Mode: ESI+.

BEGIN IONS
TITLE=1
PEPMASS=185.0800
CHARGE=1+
185.0802 100 C9H13O4+ precursor
153.0537 22 C8H9O3+
154.0638 8
169.0802 5
170.0522 4
121.1032 3
125.0620 3
169.0417 3
151.0702 2
164.2121 2
183.0631 2
124.0618 2
167.1096 2
151.0487 2
167.0687 2 C9H11O3+
107.0889 2
155.0704 2 C8H11O3+
127.1173 2
100.0673 1
156.0542 1
124.0411 1
125.0425 1
END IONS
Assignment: C9H13O4+; most likely C9H12O4 as [M+H]+. No structure assigned. Estimated probability 0.94. It comes off at 136 s.
Chance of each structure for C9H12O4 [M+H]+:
3,4,5-Trimethoxyphenol, COc1cc(O)cc(OC)c1OC 0.09
2,4,5-trimethoxyphenol, COc1cc(OC)c(OC)cc1O 0.08
2,4,6-Trimethoxyphenol, COc1cc(OC)c(O)c(OC)c1 0.06
2,3,5-trimethoxyphenol, COc1cc(O)c(OC)c(OC)c1 0.05
something else 0.72

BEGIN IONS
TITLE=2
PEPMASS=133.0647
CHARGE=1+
105.0705 100 C8H9+
133.0645 50 C9H9O+ precursor
91.0554 19 C7H7+
106.0740 19
92.0624 10
105.0208 8
108.0815 6
END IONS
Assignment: The ion is C9H9O+. Estimated probability 1.00. It comes off at 208 s.

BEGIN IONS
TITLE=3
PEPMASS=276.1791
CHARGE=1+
276.1794 100 C13H26NO5+ precursor
198.1471 21 C11H20NO2+
216.1591 14 C11H22NO3+
240.1607 6 C13H22NO3+
258.1660 6
214.1812 4 C12H24NO2+
217.1612 3
196.1690 3 C12H22NO+
102.0539 2 C4H8NO2+
259.1772 1
199.1550 1
274.1745 1
222.1509 1 C13H20NO2+
241.1590 1
149.0972 1 C10H13O+
196.1273 1
180.1349 1
173.0987 1
95.0848 1
274.1202 1
257.1776 1
166.1122 1
END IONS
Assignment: C13H26NO5+; most likely C13H25NO5 as [M+H]+. No structure assigned. Estimated probability 0.90. It comes off at 137 s.

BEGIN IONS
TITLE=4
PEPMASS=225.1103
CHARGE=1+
225.1103 100 C12H17O4+ precursor
161.0947 34 C11H13O+
179.1052 31 C11H15O2+
189.0894 22 C12H13O2+
133.0996 22 C10H13+
99.0093 20 C4H3O3+
207.1014 18 C12H15O3+
197.1143 14
151.1111 12 C10H15O+
109.0269 11 C6H5O2+
162.0995 7
105.0709 7 C8H9+
107.0862 7 C8H11+
171.0756 6
91.0558 5 C7H7+
111.0783 5
143.0799 4
133.0748 4
93.0692 4 C7H9+
139.0733 4
119.0842 3 C9H11+
135.1138 3
END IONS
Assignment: The ion is C12H17O4+. Estimated probability 0.96. It comes off at 211 s.

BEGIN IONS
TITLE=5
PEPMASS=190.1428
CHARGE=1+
190.1430 100 C9H20NO3+ precursor
172.1332 21 C9H18NO2+
130.1214 14 C7H16NO+
112.1122 5 C7H14N+
95.0846 4 C7H11+
173.1344 3
88.0385 2 C3H6NO2+
137.0944 1 C9H13O+
155.1049 1
154.1163 1
126.1290 1 C8H16N+
113.0968 1 C7H13O+
119.0893 1
131.1203 1
113.1143 1
93.0704 1
130.0772 1
END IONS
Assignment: C9H20NO3+; most likely C9H19NO3 as [M+H]+. No structure assigned. Class: Carboxylic acids and derivatives. Estimated probability 0.99. It comes off at 122 s.
Chance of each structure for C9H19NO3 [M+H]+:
CCCCCC(O)C(N)CC(=O)O (in silico) 0.07
CCCCC(O)CC(N)CC(=O)O (in silico) 0.03
something else 0.90

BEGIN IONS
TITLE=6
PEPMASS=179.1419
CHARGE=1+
179.1415 100 C12H19O+ precursor
161.1325 24 C12H17+
162.1362 6
95.0857 4 C7H11+
93.0689 3 C7H9+
91.0521 3
119.0841 3 C9H11+
109.1023 2 C8H13+
136.1254 2
135.0940 2
162.1167 2
107.0865 1 C8H11+
135.1239 1
105.0715 1 C8H9+
143.1416 1
107.0088 1
121.0982 1
97.0510 1
133.0968 1
123.0746 1
122.0938 1
163.1192 1
END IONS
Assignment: C12H19O+; most likely C12H18O as [M+H]+. No structure assigned. Estimated probability 0.91. It comes off at 332 s.
Chance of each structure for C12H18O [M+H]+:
2-cyclohexylidenecyclohexan-1-one, O=C1CCCCC1=C1CCCCC1 0.10
13-oxabicyclo[10.1.0]trideca-4,8-diene, C1=CCCC2OC2CCC=CCC1 0.09
Bicyclo[4.3.0]nonan-2-one, 8-isopropylidene-, CC(C)=C1CC2CCCC(=O)C2C1 0.06
something else 0.75

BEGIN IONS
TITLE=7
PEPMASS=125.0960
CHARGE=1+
125.0959 100 C8H13O+ precursor
107.0855 16 C8H11+
97.1027 11 C7H13+
97.0832 4
95.0881 3
83.0866 3 C6H11+
79.0554 2 C6H7+
END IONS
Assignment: The ion is C8H13O+. Estimated probability 0.96. It comes off at 162 s.

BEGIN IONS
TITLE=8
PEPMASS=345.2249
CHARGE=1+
173.1162 100 C9H17O3+
155.1049 18
109.1005 16 C8H13+
163.0753 11 C10H11O2+
174.1187 9
105.0344 3
164.0775 3
107.0871 2
326.1964 2
326.2253 1
327.1983 1
119.0795 1
202.1397 1
343.2522 1
91.0551 1
END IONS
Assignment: The ion is C18H33O6+. Estimated probability 0.96. It comes off at 202 s.

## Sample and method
Source: Homo sapiens
Acquired on: maXis
Study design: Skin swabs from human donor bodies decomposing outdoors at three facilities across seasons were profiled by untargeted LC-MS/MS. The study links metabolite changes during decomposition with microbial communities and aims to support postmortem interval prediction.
Run details: treatment: decomposition of donor body outdoors; extract: 80% methanol; material: skin swab; method: reverse phase C18, positive ESI, maXis II; clinical group: deceased
Title: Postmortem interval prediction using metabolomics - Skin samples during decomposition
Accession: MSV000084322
